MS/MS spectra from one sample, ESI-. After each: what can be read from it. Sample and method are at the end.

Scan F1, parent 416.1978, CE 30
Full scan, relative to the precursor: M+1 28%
97.016;31 116.050;890 [C8H6N-] 124.076;351 [C7H10NO-] 153.885;24 233.108;109 [C16H13N2-] 245.108;92 [C17H13N2-] 247.123;372 [C17H15N2-] 248.131;131 [C17H16N2-•] 249.139;140 [C17H17N2-] 255.150;29 293.128;32 372.207;95 [C24H26N3O- loss of CO2] 416.197;1000 [C25H26N3O3- (precursor)]
Result: C25H26N3O3-; most likely C25H27N3O3 as [M-H]-. No structure assigned. Estimated probability 0.94. Elutes at 540 s.

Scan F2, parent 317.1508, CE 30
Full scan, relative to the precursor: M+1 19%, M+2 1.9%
120.082;258 [C8H10N-] 121.085;8 122.061;6 124.077;91 [C7H10NO-] 132.082;18 [C9H10N-] 133.053;8 134.061;6 136.076;9 138.056;7 148.077;224 [C9H10NO-] 149.080;8 150.092;41 [C9H12NO-] 152.072;19 [C8H10NO2-] 164.072;73 [C9H10NO2-] 166.087;9 193.074;148 [C10H11NO3-•] 194.082;25 [C10H12NO3-] 225.064;61 245.129;8 271.145;13 [C16H19N2O2- loss of CH2O2] 289.156;21 [C16H21N2O3- loss of CO] 317.150;1000 [C17H21N2O4- (precursor)]
Result: C17H21N2O4-; most likely C17H22N2O4 as [M-H]-. No structure assigned. Estimated probability 0.74. Elutes at 541 s.

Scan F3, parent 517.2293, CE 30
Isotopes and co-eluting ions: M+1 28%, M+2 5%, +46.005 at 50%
59.014;50 [C2H3O2-] 61.029;33 121.029;1000 [C7H5O2-] 517.228;905 [C24H37O12- (precursor)]
Result: Ion formula probably C24H37O12-. Likely class: Benzene and substituted derivatives. Estimated probability 0.67. Elutes at 541 s.
Possible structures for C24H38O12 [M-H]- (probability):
- 0.08 O=C(O)c1ccc(C(=O)OCCOCCOCCOCCOCCOCCOCCOCCO)cc1 (in silico)
- 0.03 O=C(O)c1cccc(C(=O)OCCOCCOCCOCCOCCOCCOCCOCCO)c1 (in silico)
- 0.03 O=C(O)OCCOCCOCCOCCOCCOCCOCCOCCOC(=O)c1ccccc1 (in silico)
- 0.86 not listed

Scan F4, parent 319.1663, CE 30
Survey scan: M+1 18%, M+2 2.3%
52.943;9 59.014;61 [C2H3O2-] 120.082;30 [C8H10N-] 122.097;19 [C8H12N-] 124.077;168 [C7H10NO-] 125.079;9 132.082;99 [C9H10N-] 134.097;8 [C9H12N-] 148.077;13 [C9H10NO-] 150.092;166 [C9H12NO-] 165.103;31 [C9H13N2O-] 166.087;29 [C9H12NO2-] 194.082;52 [C10H12NO3-] 219.150;39 [C13H19N2O-] 247.145;13 [C14H19N2O2- loss of C3H4O2] 247.182;28 [C15H23N2O- loss of C2O3] 257.166;58 [C16H21N2O- loss of CH2O3] 273.161;14 [C16H21N2O2- loss of CH2O2] 275.175;22 [C16H23N2O2- loss of CO2] 291.171;161 [C16H23N2O3- loss of CO] 292.175;17 319.166;1000 [C17H23N2O4- (precursor)]
Result: The ion is C17H23N2O4-. Estimated probability 0.99. Elutes at 547 s.

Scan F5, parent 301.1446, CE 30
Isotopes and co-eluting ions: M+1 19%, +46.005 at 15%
96.959;13 106.043;10 107.050;23 [C7H7O- (*Cc1cccc(O)c1)] 109.065;15 [C7H9O-] 124.076;12 146.074;12 188.128;11 241.123;37 [C16H17O2- loss of C2H4O2] 253.123;334 [C17H17O2- loss of CH4O2] 271.133;80 [C17H19O3- loss of CH2O] 283.133;22 [C18H19O3- loss of H2O] 301.144;1000 [C18H21O4- (precursor)]
Result: [M-H]- of Enterodiol (C18H22O4); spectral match. OCC(Cc1cccc(O)c1)C(CO)Cc1cccc(O)c1. Compound class: Lignans, neolignans and related compounds / Dibenzylbutane lignans. Elutes at 558 s.

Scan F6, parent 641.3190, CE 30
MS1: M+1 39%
115.040;155 [C5H7O3-] 124.076;503 [C7H10NO-] 136.077;259 [C8H10NO-] 152.072;182 241.134;115 [C15H17N2O-] 245.165;244 [C15H21N2O-] 256.158;160 257.165;166 [C16H21N2O-] 259.145;317 280.120;112 [C14H18NO5-] 303.133;160 321.146;228 321.197;109 [C21H25N2O-] 392.231;131 424.225;262 [C27H29F3N-] 517.320;203 561.308;216 [C35H40F3N2O- loss of CH4O4] 579.318;832 [C35H42F3N2O2- loss of CH2O3] 580.319;114 597.324;121 623.312;369 [C36H42F3N2O4- loss of H2O] 641.319;1000 [C36H44F3N2O5- (precursor)]
Result: Best formula C36H45F3N2O5 as [M-H]-; not identified further. Elutes at 558 s.

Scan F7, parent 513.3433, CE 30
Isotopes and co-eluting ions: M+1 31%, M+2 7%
51.929;56 67.899;54 67.903;40 363.252;24 373.276;21 391.287;62 449.327;63 [C27H45O5- loss of CH2O2 + H2O] 467.337;1000 [C27H47O6- loss of CH2O2] 468.339;97 513.344;55 [C28H49O8- (precursor)]
Result: The ion is C28H49O8-. Likely class: Steroids and steroid derivatives. Estimated probability 1.00. Elutes at 561 s.

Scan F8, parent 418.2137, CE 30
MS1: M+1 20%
116.050;1000 [C8H6N-] 117.053;27 189.771;21 212.894;21 231.023;22 233.109;54 [C16H13N2-] 234.116;28 249.139;345 [C17H17N2-] 293.130;34 358.194;105 374.224;168 [C24H28N3O- loss of CO2] 375.227;22 418.213;721 [C25H28N3O3- (precursor)]
Result: The ion is C25H28N3O3-. Estimated probability 0.96. Elutes at 562 s.

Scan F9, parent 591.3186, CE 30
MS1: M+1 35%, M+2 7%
59.014;45 [C2H3O2-] 120.082;623 [C8H10N-] 124.076;570 [C7H10NO-] 134.097;141 [C9H12N-] 164.071;103 [C9H10NO2-] 219.150;53 [C13H19N2O-] 243.150;165 [C15H19N2O-] 245.166;351 [C15H21N2O-] 247.181;95 [C15H23N2O-] 253.171;175 [C17H21N2-] 255.150;40 [C16H19N2O-] 255.186;40 [C17H23N2-] 257.166;92 [C16H21N2O-] 259.181;162 [C16H23N2O-] 289.156;105 [C16H21N2O3-] 291.171;362 [C16H23N2O3-] 378.254;230 [C24H32N3O-] 422.244;84 [C25H32N3O3-] 503.339;41 [C31H43N4O2- loss of C2O4] 547.328;646 [C32H43N4O4- loss of CO2] 548.332;90 591.318;1000 [C33H43N4O6- (precursor)]
Result: C33H43N4O6-; most likely C33H44N4O6 as [M-H]-. No structure assigned. Likely class: Tetrapyrroles and derivatives. Estimated probability 0.99. Elutes at 564 s.
Possible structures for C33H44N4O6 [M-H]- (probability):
- 0.42 Urobilinogen, CCC1=C(C)C(Cc2[nH]c(Cc3[nH]c(CC4NC(=O)C(C)=C4CC)c(C)c3CCC(=O)O)c(CCC(=O)O)c2C)NC1=O
- 0.58 not listed

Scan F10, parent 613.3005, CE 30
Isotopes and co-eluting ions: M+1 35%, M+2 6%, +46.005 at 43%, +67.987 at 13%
120.082;37 [C8H10N-] 188.069;24 [C9H11NNaO2-] 253.171;26 [C17H21N2-] 305.127;50 [C17H18N2NaO2-] 311.137;23 [C16H20N2NaO3-] 313.153;39 [C16H22N2NaO3-] 319.142;330 [C18H20N2NaO2-] 320.146;37 321.159;37 [C18H22N2NaO2-] 323.138;21 [C17H20N2NaO3-] 334.130;47 [C17H20NO6-] 352.142;27 [C21H19N3NaO-] 363.133;424 [C19H20N2NaO4-] 364.140;202 [C19H21N2NaO4-•] 365.143;31 430.211;37 [C24H29N3NaO3-] 444.228;77 488.216;40 [C26H31N3NaO5-] 489.224;367 490.229;64 569.309;42 [C32H42N4NaO4- loss of CO2] 613.299;1000 [C33H42N4NaO6- (precursor)]
Result: C33H42N4NaO6-; most likely C33H44N4O6 as [M+Na-2H]-. No structure assigned. Likely class: Tetrapyrroles and derivatives. This ion alone may not settle the call. Estimated probability 0.93. Elutes at 565 s.

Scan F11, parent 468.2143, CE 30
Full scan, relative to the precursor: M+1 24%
52.026;29 74.024;47 [C2H4NO2-] 122.061;36 124.077;171 [C7H10NO-] 134.097;56 [C9H12N-] 240.127;120 [C15H16N2O-•] 241.134;39 255.123;29 255.150;1000 [C16H19N2O-] 256.155;85 257.165;30 299.140;153 [C17H19N2O3-] 343.129;189 [C18H19N2O5-] 344.138;31 380.234;38 422.290;36 423.274;100 424.223;197 [C24H30N3O4- loss of CO2] 468.213;743 [C25H30N3O6- (precursor)]
Result: C25H30N3O6-; most likely C25H31N3O6 as [M-H]-. No structure assigned. Estimated probability 0.96. Elutes at 594 s.

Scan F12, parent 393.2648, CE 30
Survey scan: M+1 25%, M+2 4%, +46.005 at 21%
58.902;5 119.878;5 260.939;6 311.237;9 [C22H31O- loss of CH6O4] 329.248;20 [C22H33O2- loss of CH2O2 + H2O] 338.103;6 345.244;6 [C22H33O3- loss of CH4O2] 349.275;9 [C22H37O3- loss of CO2] 393.264;1000 [C23H37O5- (precursor)]
Result: The ion is C23H37O5-. Estimated probability 0.96. Elutes at 595 s.

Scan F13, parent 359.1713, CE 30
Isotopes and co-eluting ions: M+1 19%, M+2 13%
87.009;412 [C3H3O3-] 108.920;25 111.031;28 [C2H7O5-] 152.908;24 162.169;30 171.102;58 [C9H15O3-] 209.154;115 [C13H21O2-] 227.165;149 [C13H23O3-] 253.144;48 [C14H21O4-] 271.155;254 [C14H23O5- loss of C3H4O3] 315.181;228 [C16H27O6- loss of CO2] 359.171;1000 [C17H27O8- (precursor)]
Result: C17H27O8-; most likely C17H28O8 as [M-H]-. No structure assigned. Estimated probability 0.99. Elutes at 596 s.

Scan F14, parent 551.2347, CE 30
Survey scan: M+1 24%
59.014;252 [C2H3O2-] 71.014;455 [C3H3O2-] 73.029;309 [C3H5O2-] 78.879;67 83.014;86 [C4H3O2-] 89.025;502 [C3H5O3-] 97.029;247 [C5H5O2-] 101.024;717 [C4H5O3-] 113.024;184 [C5H5O3-] 119.035;208 [C4H7O4-] 143.035;121 [C6H7O4-] 161.046;1000 [C6H9O5-] 179.056;585 [C6H11O6-] 218.206;70 221.067;428 [C8H13O7-] 281.087;106 [C10H17O9-] 300.246;78 341.109;83 [C12H21O11-]
Result: The ion is C24H39O14-. Estimated probability 1.00. Elutes at 596 s.

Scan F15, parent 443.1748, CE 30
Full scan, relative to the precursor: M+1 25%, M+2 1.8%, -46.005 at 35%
68.042;48 79.957;26 80.965;47 [HO3S-] 96.960;163 [HO4S-] 112.037;7 270.011;8 275.010;8 321.006;8 333.208;34 [C20H29O4-] 443.174;1000 [C21H31O8S- (precursor)]
Result: The ion is C21H31O8S-. Likely class: Steroids and steroid derivatives. Estimated probability 0.96. Elutes at 600 s.

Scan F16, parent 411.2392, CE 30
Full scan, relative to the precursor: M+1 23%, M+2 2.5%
50.971;59 120.046;57 192.843;52 335.222;161 [C20H31O4- loss of C2H4O3] 365.233;382 [C21H33O5- loss of CH2O2] 411.236;1000 [C22H35O7- (precursor)]
Result: The ion is C22H35O7-. Estimated probability 1.00. Elutes at 601 s.

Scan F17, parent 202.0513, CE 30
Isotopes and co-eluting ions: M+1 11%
67.957;25 67.962;23 116.928;38 116.940;54 117.020;31 131.037;52 [C8H5NO-•] 142.029;106 157.942;32 159.033;38 [C9H5NO2-•] 174.056;219 [C10H8NO2- loss of CO] 192.921;23 202.051;1000 [C11H8NO3- (precursor)]
Result: The ion is C11H8NO3-. Estimated probability 1.00. Elutes at 602 s.

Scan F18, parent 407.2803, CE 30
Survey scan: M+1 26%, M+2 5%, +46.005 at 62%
325.255;7 343.263;27 [C23H35O2- loss of CH2O2 + H2O] 359.258;6 [C23H35O3- loss of CH4O2] 361.275;18 [C23H37O3- loss of CH2O2] 363.289;10 [C23H39O3- loss of CO2] 371.261;6 389.272;5 407.280;1000 [C24H39O5- (precursor)]
Result: The ion is C24H39O5-. Likely class: Steroids and steroid derivatives. Estimated probability 1.00. Elutes at 606 s.

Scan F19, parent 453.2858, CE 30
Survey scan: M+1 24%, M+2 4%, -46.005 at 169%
68.018;100 407.280;1000 [C24H39O5- loss of CH2O2] 408.283;93
Result: The ion is C25H41O7-. Likely class: Steroids and steroid derivatives. Estimated probability 0.99. Elutes at 607 s.

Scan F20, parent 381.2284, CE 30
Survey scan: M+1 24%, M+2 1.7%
72.993;14 [C2HO3-] 75.009;110 [C2H3O3-] 89.126;5 150.165;5 317.212;10 [C20H29O3- loss of CH2O2 + H2O] 354.354;5 381.228;1000 [C21H33O6- (precursor)]
Result: The ion is C21H33O6-. Estimated probability 1.00. Elutes at 614 s.

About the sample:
MS platform: Thermo Scientific Q Exactive Plus
